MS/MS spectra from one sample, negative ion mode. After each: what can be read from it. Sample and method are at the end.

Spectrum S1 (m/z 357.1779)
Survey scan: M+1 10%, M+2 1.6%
big peaks [above 30% of base peak]	357.178 [precursor] 187.072 [C7H11N2O4-] 169.098 [C8H13N2O2-] 143.083 [C6H11N2O2-]
mid-size peaks [5-30%]	313.188 [C14H25N4O4- loss of CO2] 200.141 [C9H18N3O2-] 187.108 [C8H15N2O3-] 130.051 [C5H8NO3-] 128.035 [C5H6NO3-] 125.072 [C6H9N2O-] 74.025 [C2H4NO2-]
small peaks [below 5%]	327.167 [C14H23N4O5- loss of CH2O] 282.147 [C13H20N3O4- loss of C2H5NO2] 256.166 [C12H22N3O3-] 229.156 [C11H21N2O3-] 130.087 [C6H12NO2-]
Composition C15H25N4O6-; not identified further. Likely class: Carboxylic acids and derivatives. Elutes at 2.9 min. Collision energy 30.

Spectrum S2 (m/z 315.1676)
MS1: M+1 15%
big peaks [above 30% of base peak]	315.167 [precursor] 271.177 [C12H23N4O3- loss of CO2] 87.056 [C3H7N2O-] 74.025 [C2H4NO2-]
mid-size peaks [5-30%]	253.166 [C12H21N4O2- loss of CH2O3] 240.135 [C11H18N3O3- loss of C2H5NO2] 214.156 [C10H20N3O2-] 200.140 [C9H18N3O2-] 187.109 [C8H15N2O3-] 169.099 [C8H13N2O2-] 158.093 [C6H12N3O2-] 152.072 [C8H10NO2-] 143.119 [C7H15N2O-] 130.087 [C6H12NO2-] 127.051 [C5H7N2O2-] 88.040 [C3H6NO2-] 73.041 [C2H5N2O-]
small peaks [below 5%]	226.948 184.073 [C7H10N3O3-] 144.078 [C5H10N3O2-] 129.103 [C6H13N2O-]
C13H23N4O5-; most likely C13H24N4O5 as [M-H]-. No structure assigned. Likely class: Polypeptides. Elutes at 2.9 min. Collision energy 30.

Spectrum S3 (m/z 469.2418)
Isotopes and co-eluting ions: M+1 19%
big peaks [above 30% of base peak]	469.242 [precursor]
mid-size peaks [5-30%]	394.209 [C18H28N5O5- loss of C2H5NO2] 299.136 [C12H19N4O5-] 255.146 243.146 [C10H19N4O3-] 242.115 [C10H16N3O4-] 198.125 [C9H16N3O2-] 186.125 [C8H16N3O2-] 167.083 [C8H11N2O2-] 87.056 [C3H7N2O-] 74.025 [C2H4NO2-]
small peaks [below 5%]	425.252 [C19H33N6O5- loss of CO2] 350.220 [C17H28N5O3-] 297.193 257.160 244.129 [C8H16N6O3-•] 226.120 [C10H16N3O3-] 185.094 [C8H13N2O3-] 171.078 [C7H11N2O3-] 153.068 [C7H9N2O2-] 145.062 [C5H9N2O3-] 125.036 [C5H5N2O2-]
C20H33N6O7-; most likely C20H34N6O7 as [M-H]-. No structure assigned. Likely class: Polypeptides. Elutes at 2.9 min. Collision energy 30.
Ranked candidates for C20H34N6O7 [M-H]-: CC(N)C(=O)NC(C(=O)NCC(=O)N1CCCC1C(=O)NC(C)C(=O)NCC(=O)O)C(C)C (in silico), p=0.10; not listed, p=0.90

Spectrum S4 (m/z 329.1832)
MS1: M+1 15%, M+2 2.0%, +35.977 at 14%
big peaks [above 30% of base peak]	286.196 74.025 [C2H4NO2-] 73.041 [C2H5N2O-]
mid-size peaks [5-30%]	329.183 [precursor] 229.175 228.172 [C11H22N3O2-] 196.062 [C9H10NO4-] 181.106 180.103 [C10H14NO2-] 174.097 173.093 [C7H13N2O3-] 155.083 [C7H11N2O2-] 130.107 129.103 [C6H13N2O-] 128.035 [C5H6NO3-] 115.088 [C5H11N2O-] 88.040 [C3H6NO2-] 75.028
small peaks [below 5%]	285.193 [C13H25N4O3- loss of CO2] 258.182 [C12H24N3O3- loss of C2HNO2] 255.154 153.067 [C7H9N2O2-]
C14H25N4O5-; most likely C14H26N4O5 as [M-H]-. No structure assigned. Elutes at 2.9 min. Collision energy 30.

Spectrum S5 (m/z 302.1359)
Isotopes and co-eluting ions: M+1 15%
big peaks [above 30% of base peak]	210.077 [C10H12NO4- loss of C2H8N2O2] 166.087 [C9H12NO2-] 73.041 [C2H5N2O-]
mid-size peaks [5-30%]	284.125 [C12H18N3O5- loss of H2O] 258.146 [C11H20N3O4- loss of CO2] 171.042 [C6H7N2O4-] 170.057 [C6H8N3O3-] 155.046 [C6H7N2O3-] 153.030 [C6H5N2O3-] 130.088 [C6H12NO2-] 109.017 [C5H3NO2-•]
small peaks [below 5%]	127.052 [C5H7N2O2-]
C12H20N3O6-; most likely C12H21N3O6 as [M-H]-. No structure assigned. Elutes at 2.9 min. Collision energy 30.
Ranked candidates for C12H21N3O6 [M-H]-: Gly-Asp-Ile, CCC(C)C(NC(=O)C(CC(=O)O)NC(=O)CN)C(=O)O, p=0.16; Gly-Asp-Leu, CC(C)CC(NC(=O)C(CC(=O)O)NC(=O)CN)C(=O)O, p=0.11; not listed, p=0.73

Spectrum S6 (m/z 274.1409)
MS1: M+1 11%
big peaks [above 30% of base peak]	274.141 [precursor] 244.130 [C10H18N3O4- loss of CH2O] 200.141 [C9H18N3O2- loss of C2H2O3] 130.087 [C6H12NO2-]
mid-size peaks [5-30%]	256.130 [C11H18N3O4- loss of H2O] 187.109 [C8H15N2O3- loss of C3H5NO2] 143.119 [C7H15N2O-] 143.046 [C5H7N2O3-] 113.036 [C4H5N2O2-] 87.056 [C3H7N2O-]
C11H20N3O5-; most likely C11H21N3O5 as [M-H]-. No structure assigned. Likely class: Carboxylic acids and derivatives. Elutes at 2.9 min. Collision energy 30.
Ranked candidates for C11H21N3O5 [M-H]-: Ser-Gly-Ile, CCC(C)C(NC(=O)CNC(=O)C(N)CO)C(=O)O, p=0.08; Ser-Gly-Leu, CC(C)CC(NC(=O)CNC(=O)C(N)CO)C(=O)O, p=0.05; not listed, p=0.87

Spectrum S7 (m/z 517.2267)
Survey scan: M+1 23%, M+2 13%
big peaks [above 30% of base peak]	225.052 [C9H9N2O5-]
mid-size peaks [5-30%]	499.216 [C20H31N6O9- loss of H2O] 273.158 243.146 [C10H19N4O3-] 225.134 [C9H21O6-] 127.051 [C5H7N2O2-]
C20H33N6O10-; most likely C20H34N6O10 as [M-H]-. No structure assigned. Elutes at 2.9 min. Collision energy 30.

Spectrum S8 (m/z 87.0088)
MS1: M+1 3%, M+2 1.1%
big peaks [above 30% of base peak]	87.009 [precursor]
small peaks [below 5%]	59.014 [C2H3O2- loss of CO] 43.019 [C2H3O- loss of CO2] 41.003 [C2HO- loss of CH2O2]
Composition C3H3O3-; not identified further. Elutes at 2.9 min. Collision energy 30.

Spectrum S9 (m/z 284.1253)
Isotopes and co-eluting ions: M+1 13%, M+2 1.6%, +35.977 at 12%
big peaks [above 30% of base peak]	284.126 [precursor] 240.136 [C11H18N3O3- loss of CO2] 209.093 [C10H13N2O3- loss of C2H5NO2] 141.067 [C6H9N2O2-] 114.056 [C5H8NO2-] 74.025 [C2H4NO2-]
mid-size peaks [5-30%]	240.171 222.125 [C11H16N3O2- loss of CH2O3] 169.098 [C8H13N2O2-] 166.087 [C9H12NO2-] 165.104 [C9H13N2O-] 139.088 [C7H11N2O-] 82.030 [C4H4NO-]
Composition C12H18N3O5-; not identified further. Elutes at 2.9 min. Collision energy 30.

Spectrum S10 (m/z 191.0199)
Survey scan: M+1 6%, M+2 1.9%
big peaks [above 30% of base peak]	111.009 [C5H3O3- loss of CH4O4] 87.009 [C3H3O3-]
mid-size peaks [5-30%]	191.020 [precursor] 146.939 129.019 [C5H5O4- loss of CH2O3] 102.949 85.030 [C4H5O2-]
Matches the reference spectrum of Citric acid. Formula C6H8O7, ion [M-H]-, structure O=C(O)CC(O)(CC(=O)O)C(=O)O. Compound class: Organic acids and derivatives / Carboxylic acids and derivatives. Elutes at 2.9 min. Collision energy 30.

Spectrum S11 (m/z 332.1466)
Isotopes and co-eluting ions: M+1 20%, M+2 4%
big peaks [above 30% of base peak]	210.077 [C10H12NO4-] 103.051 [C3H7N2O2-]
mid-size peaks [5-30%]	314.135 [C13H20N3O6- loss of H2O] 166.087 [C9H12NO2-] 130.087 [C6H12NO2-] 109.017 [C5H3NO2-•] 74.025 [C2H4NO2-] 73.041 [C2H5N2O-]
small peaks [below 5%]	284.127 201.052 [C7H9N2O5-] 200.068 [C7H10N3O4-]
C13H22N3O7-; most likely C13H23N3O7 as [M-H]-. No structure assigned. Likely class: Polypeptides. Elutes at 2.9 min. Collision energy 30.
Ranked candidates for C13H23N3O7 [M-H]-: Ser-Asp-Ile, CCC(C)C(NC(=O)C(CC(=O)O)NC(=O)C(N)CO)C(=O)O, p=0.09; Ser-Asp-Leu, CC(C)CC(NC(=O)C(CC(=O)O)NC(=O)C(N)CO)C(=O)O, p=0.07; not listed, p=0.84

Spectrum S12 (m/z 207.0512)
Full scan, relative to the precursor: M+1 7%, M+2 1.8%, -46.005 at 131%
big peaks [above 30% of base peak]	161.046 [C6H9O5- loss of CH2O2] 73.029 [C3H5O2-]
mid-size peaks [5-30%]	145.931 133.051 [C5H9O4- loss of C2H2O3] 117.936 101.941 59.014 [C2H3O2-]
small peaks [below 5%]	176.151 127.005 [C5H3O4- loss of C2H8O3]
Composition C7H11O7-; not identified further. Elutes at 2.9 min. Collision energy 30.

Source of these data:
Organism or sample type: Lacticaseibacillus casei
MS platform: Thermo Orbitrap Exploris 120
Preparation in this study: Cells grown overnight in MRS, treated with 1.5 mM H2O2 for 2 h at 37 C, washed, pelleted. UPLC (HSS T3 reversed phase) with Orbitrap Exploris 120, positive and negative modes, DDA.
This injection: treatment: hydrogen peroxide oxidative stress; method: negative ion mode, reversed phase; genotype: evolved strain; material: bacterial cells; medium: MRS; dose: 1.5 mM; time: 2 hours
Study: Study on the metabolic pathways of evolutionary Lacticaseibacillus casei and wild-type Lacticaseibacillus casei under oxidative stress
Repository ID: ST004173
